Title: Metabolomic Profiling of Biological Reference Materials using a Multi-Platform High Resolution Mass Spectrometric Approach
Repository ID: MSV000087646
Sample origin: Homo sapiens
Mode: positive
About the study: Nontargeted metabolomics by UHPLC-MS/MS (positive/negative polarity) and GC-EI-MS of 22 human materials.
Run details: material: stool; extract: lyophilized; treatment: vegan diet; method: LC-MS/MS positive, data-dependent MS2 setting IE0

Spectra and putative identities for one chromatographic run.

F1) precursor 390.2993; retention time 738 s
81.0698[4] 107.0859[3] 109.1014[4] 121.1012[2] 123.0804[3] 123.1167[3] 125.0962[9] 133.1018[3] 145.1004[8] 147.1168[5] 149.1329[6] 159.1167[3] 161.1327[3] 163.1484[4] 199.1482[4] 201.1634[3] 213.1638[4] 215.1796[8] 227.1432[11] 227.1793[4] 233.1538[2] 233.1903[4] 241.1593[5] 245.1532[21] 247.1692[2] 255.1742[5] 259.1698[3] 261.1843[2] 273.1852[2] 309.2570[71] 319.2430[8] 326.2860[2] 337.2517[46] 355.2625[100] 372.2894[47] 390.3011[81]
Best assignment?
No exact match. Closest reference: 12-Ketolithocholic acid, CC(CCC(=O)O)C1CCC2C3CCC4CC(O)CCC4(C)C3CC(=O)C12C ([M+H]+ 391.2843), shifted by -0.9840 (+HN -O). Likely C24H39NO3, observed as [M+H]+. The formula is firmer than the structure.
Annotated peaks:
  390.3011 C24H40NO3+ precursor
  372.2894 C24H38NO2+
  355.2625 C24H35O2+
  337.2517 C24H33O+
  319.2430 C24H31+
  309.2570 C23H33+
  273.1852 C18H25O2+
  261.1843 C17H25O2+
  259.1698 C17H23O2+
  245.1532 C16H21O2+
  227.1793 C17H23+
  215.1796 C16H23+
  213.1638 C16H21+
  201.1634 C15H21+
  199.1482 C15H19+
  163.1484 C12H19+
  161.1327 C12H17+
  159.1167 C12H15+
  149.1329 C11H17+
  147.1168 C11H15+
  145.1004 C11H13+
  133.1018 C10H13+
  121.1012 C9H13+
  109.1014 C8H13+
  107.0859 C8H11+
  81.0698 C6H9+

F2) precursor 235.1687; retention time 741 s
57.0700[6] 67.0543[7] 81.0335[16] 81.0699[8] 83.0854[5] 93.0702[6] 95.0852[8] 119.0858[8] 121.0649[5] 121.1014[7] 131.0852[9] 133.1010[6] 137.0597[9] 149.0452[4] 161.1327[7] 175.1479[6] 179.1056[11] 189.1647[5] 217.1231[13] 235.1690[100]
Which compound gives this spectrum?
The ion is C15H23O2+.
Annotated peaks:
  235.1690 C15H23O2+ precursor
  179.1056 C11H15O2+
  175.1479 C13H19+
  161.1327 C12H17+
  137.0597 C8H9O2+
  133.1010 C10H13+
  131.0852 C10H11+
  121.1014 C9H13+
  121.0649 C8H9O+
  119.0858 C9H11+
  95.0852 C7H11+
  93.0702 C7H9+
  83.0854 C6H11+
  81.0699 C6H9+
  81.0335 C5H5O+
  67.0543 C5H7+
  57.0700 C4H9+

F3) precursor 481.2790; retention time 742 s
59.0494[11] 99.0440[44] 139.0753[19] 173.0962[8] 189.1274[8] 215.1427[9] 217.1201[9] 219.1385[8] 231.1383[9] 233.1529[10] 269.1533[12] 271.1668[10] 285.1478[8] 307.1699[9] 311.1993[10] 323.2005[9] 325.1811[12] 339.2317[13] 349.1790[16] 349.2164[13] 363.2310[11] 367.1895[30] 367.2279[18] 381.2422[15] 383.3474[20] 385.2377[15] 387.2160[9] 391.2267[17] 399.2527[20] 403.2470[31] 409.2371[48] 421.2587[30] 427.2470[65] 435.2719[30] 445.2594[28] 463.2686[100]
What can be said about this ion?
The ion is C26H41O8+.
Annotated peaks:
  463.2686 C26H39O7+
  445.2594 C26H37O6+
  427.2470 C26H35O5+
  421.2587 C24H37O6+
  409.2371 C26H33O4+
  403.2470 C24H35O5+
  399.2527 C25H35O4+
  391.2267 C26H31O3+
  387.2160 C23H31O5+
  385.2377 C24H33O4+
  381.2422 C25H33O3+
  367.2279 C24H31O3+
  367.1895 C23H27O4+
  363.2310 C25H31O2+
  349.2164 C24H29O2+
  349.1790 C23H25O3+
  339.2317 C23H31O2+
  233.1529 C15H21O2+
  231.1383 C15H19O2+
  219.1385 C14H19O2+
  215.1427 C15H19O+
  189.1274 C13H17O+
  173.0962 C12H13O+
  139.0753 C8H11O2+
  99.0440 C5H7O2+
  59.0494 C3H7O+

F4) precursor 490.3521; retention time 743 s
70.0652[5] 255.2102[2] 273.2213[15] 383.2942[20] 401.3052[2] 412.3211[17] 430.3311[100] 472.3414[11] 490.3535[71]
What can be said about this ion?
The ion is C29H48NO5+. Likely class: Steroids and steroid derivatives.
Annotated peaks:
  490.3535 C29H48NO5+ precursor
  472.3414 C29H46NO4+
  430.3311 C27H44NO3+
  412.3211 C27H42NO2+
  383.2942 C26H39O2+
  273.2213 C19H29O+
  70.0652 C4H8N+

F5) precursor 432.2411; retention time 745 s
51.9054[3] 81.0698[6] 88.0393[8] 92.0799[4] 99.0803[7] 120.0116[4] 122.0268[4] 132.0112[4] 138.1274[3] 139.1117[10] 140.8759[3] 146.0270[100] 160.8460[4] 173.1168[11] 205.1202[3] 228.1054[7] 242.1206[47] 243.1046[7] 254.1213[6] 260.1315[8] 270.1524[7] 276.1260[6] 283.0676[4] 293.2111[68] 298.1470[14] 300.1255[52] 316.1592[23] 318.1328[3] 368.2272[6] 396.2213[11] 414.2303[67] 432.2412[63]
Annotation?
Likely formula C21H37NO6S ([M+H]+, ion C21H38NO6S+).
Annotated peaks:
  432.2412 C21H38NO6S+ precursor
  414.2303 C21H36NO5S+
  396.2213 C21H34NO4S+
  300.1255 C14H22NO4S+
  298.1470 C15H24NO3S+
  293.2111 C18H29O3+
  276.1260 C12H22NO4S+
  270.1524 C14H24NO2S+
  260.1315 C12H22NO3S+
  254.1213 C13H20NO2S+
  243.1046 C12H19O3S+
  242.1206 C12H20NO2S+
  228.1054 C11H18NO2S+
  173.1168 C9H17O3+
  146.0270 C5H8NO2S+
  139.1117 C9H15O+
  132.0112 C4H6NO2S+
  99.0803 C6H11O+
  88.0393 C3H6NO2+
  81.0698 C6H9+

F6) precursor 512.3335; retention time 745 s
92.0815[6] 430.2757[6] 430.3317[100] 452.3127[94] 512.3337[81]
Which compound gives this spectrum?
The ion is C29H47NNaO5+.
Annotated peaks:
  512.3337 C29H47NNaO5+ precursor
  452.3127 C27H43NNaO3+
  430.3317 C27H44NO3+

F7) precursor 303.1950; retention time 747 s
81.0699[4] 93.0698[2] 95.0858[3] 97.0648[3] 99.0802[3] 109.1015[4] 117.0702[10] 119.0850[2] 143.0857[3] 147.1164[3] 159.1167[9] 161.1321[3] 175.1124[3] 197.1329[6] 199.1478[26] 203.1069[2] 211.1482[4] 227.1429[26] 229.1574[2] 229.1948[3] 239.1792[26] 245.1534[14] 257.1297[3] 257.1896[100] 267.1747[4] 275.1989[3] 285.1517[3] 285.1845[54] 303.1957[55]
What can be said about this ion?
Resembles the [M+H-H2O]+ spectrum of 9-hydroxy-7-(2-hydroxypropan-2-yl)-1,4a-dimethyl-2,3,4,9,10,10a-hexahydrophenanthrene-1-carboxylic acid (CC(C)(O)c1ccc2c(c1)C(O)CC1C(C)(C(=O)O)CCCC21C, m/z 315.1955); the precursor differs by -C. Ion formula C19H27O3+. The scaffold is a hypothesis.
Annotated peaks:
  303.1957 C19H27O3+ precursor
  285.1845 C19H25O2+
  267.1747 C19H23O+
  257.1896 C18H25O+
  239.1792 C18H23+
  211.1482 C16H19+
  199.1478 C15H19+
  197.1329 C15H17+
  175.1124 C12H15O+
  159.1167 C12H15+
  143.0857 C11H11+
  119.0850 C9H11+
  95.0858 C7H11+

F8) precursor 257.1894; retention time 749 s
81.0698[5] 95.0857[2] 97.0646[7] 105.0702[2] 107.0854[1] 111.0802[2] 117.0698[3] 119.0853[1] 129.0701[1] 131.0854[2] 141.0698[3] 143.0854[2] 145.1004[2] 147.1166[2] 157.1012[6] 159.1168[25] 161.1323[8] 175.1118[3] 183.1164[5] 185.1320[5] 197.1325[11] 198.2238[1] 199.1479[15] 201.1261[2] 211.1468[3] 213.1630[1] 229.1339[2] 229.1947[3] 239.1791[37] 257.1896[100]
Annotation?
The ion is C18H25O+.
Annotated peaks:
  257.1896 C18H25O+ precursor
  239.1791 C18H23+
  229.1947 C17H25+
  199.1479 C15H19+
  197.1325 C15H17+
  185.1320 C14H17+
  183.1164 C14H15+
  175.1118 C12H15O+
  161.1323 C12H17+
  159.1168 C12H15+
  157.1012 C12H13+
  147.1166 C11H15+
  145.1004 C11H13+
  143.0854 C11H11+
  141.0698 C11H9+
  131.0854 C10H11+
  117.0698 C9H9+
  111.0802 C7H11O+
  105.0702 C8H9+
  97.0646 C6H9O+
  95.0857 C7H11+
  81.0698 C6H9+

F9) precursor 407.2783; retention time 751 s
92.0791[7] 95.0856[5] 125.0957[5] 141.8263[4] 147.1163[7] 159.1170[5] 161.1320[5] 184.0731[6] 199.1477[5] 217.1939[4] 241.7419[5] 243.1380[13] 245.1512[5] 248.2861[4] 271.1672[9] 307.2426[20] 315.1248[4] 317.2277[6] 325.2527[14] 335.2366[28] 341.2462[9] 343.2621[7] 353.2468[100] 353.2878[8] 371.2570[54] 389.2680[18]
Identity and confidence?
Formula C24H38O5, ion [M+H]+. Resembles 3-alpha-7-beta-12-keto (CC(CCC(=O)O)C1CCC2C3C(O)CC4CC(O)CCC4(C)C3CC(=O)C12C) but not peak for peak; possibly an isomer. The spectrum does not separate it from 7-Ketodeoxycholic acid (CC(CCC(=O)O)C1CCC2C3C(=O)CC4CC(O)CCC4(C)C3CC(O)C12C). Class: Lipids and lipid-like molecules > Steroids and steroid derivatives.
Annotated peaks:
  389.2680 C24H37O4+
  371.2570 C24H35O3+
  353.2468 C24H33O2+
  343.2621 C23H35O2+
  335.2366 C24H31O+
  325.2527 C23H33O+
  307.2426 C23H31+
  199.1477 C15H19+
  161.1320 C12H17+
  159.1170 C12H15+
  147.1163 C11H15+
  95.0856 C7H11+

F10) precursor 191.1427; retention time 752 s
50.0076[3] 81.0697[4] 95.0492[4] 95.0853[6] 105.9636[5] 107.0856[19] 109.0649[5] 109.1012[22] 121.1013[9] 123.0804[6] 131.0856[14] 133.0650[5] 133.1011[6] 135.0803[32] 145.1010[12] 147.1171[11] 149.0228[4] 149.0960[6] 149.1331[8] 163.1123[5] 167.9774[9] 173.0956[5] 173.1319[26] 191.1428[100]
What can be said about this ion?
The ion is C13H19O+.
Annotated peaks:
  191.1428 C13H19O+ precursor
  173.1319 C13H17+
  163.1123 C11H15O+
  149.1331 C11H17+
  149.0960 C10H13O+
  147.1171 C11H15+
  145.1010 C11H13+
  135.0803 C9H11O+
  133.1011 C10H13+
  133.0650 C9H9O+
  131.0856 C10H11+
  123.0804 C8H11O+
  121.1013 C9H13+
  109.1012 C8H13+
  109.0649 C7H9O+
  107.0856 C8H11+
  95.0853 C7H11+
  95.0492 C6H7O+
  81.0697 C6H9+
Ranked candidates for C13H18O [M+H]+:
  23% 4-(2,6,6-trimethylcyclohex-2-en-1-ylidene)but-3-en-2-one, CC(=O)C=C=C1C(C)=CCCC1(C)C
  8% 4-(6,6-dimethyl-2-bicyclo[3.1.1]hept-2-enyl)but-3-en-2-one, CC(=O)C=CC1=CCC2CC1C2(C)C
  69% not listed

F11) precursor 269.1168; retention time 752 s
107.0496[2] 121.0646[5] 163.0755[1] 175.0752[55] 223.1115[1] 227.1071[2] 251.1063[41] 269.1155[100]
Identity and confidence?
The ion is C17H17O3+.
Annotated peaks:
  269.1155 C17H17O3+ precursor
  251.1063 C17H15O2+
  175.0752 C11H11O2+
  121.0646 C8H9O+

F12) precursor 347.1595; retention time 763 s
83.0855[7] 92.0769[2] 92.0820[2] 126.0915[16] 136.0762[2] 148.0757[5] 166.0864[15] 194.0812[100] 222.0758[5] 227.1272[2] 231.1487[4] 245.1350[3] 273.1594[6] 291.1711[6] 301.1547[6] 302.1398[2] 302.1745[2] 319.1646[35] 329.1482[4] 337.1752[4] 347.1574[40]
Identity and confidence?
Best ion formula, uncertain: C18H23N2O5+.
Annotated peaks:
  347.1574 C18H23N2O5+ precursor
  319.1646 C17H23N2O4+
  301.1547 C17H21N2O3+
  291.1711 C16H23N2O3+
  273.1594 C16H21N2O2+
  222.0758 C11H12NO4+
  194.0812 C10H12NO3+
  166.0864 C9H12NO2+
  148.0757 C9H10NO+
  126.0915 C7H12NO+
  83.0855 C6H11+
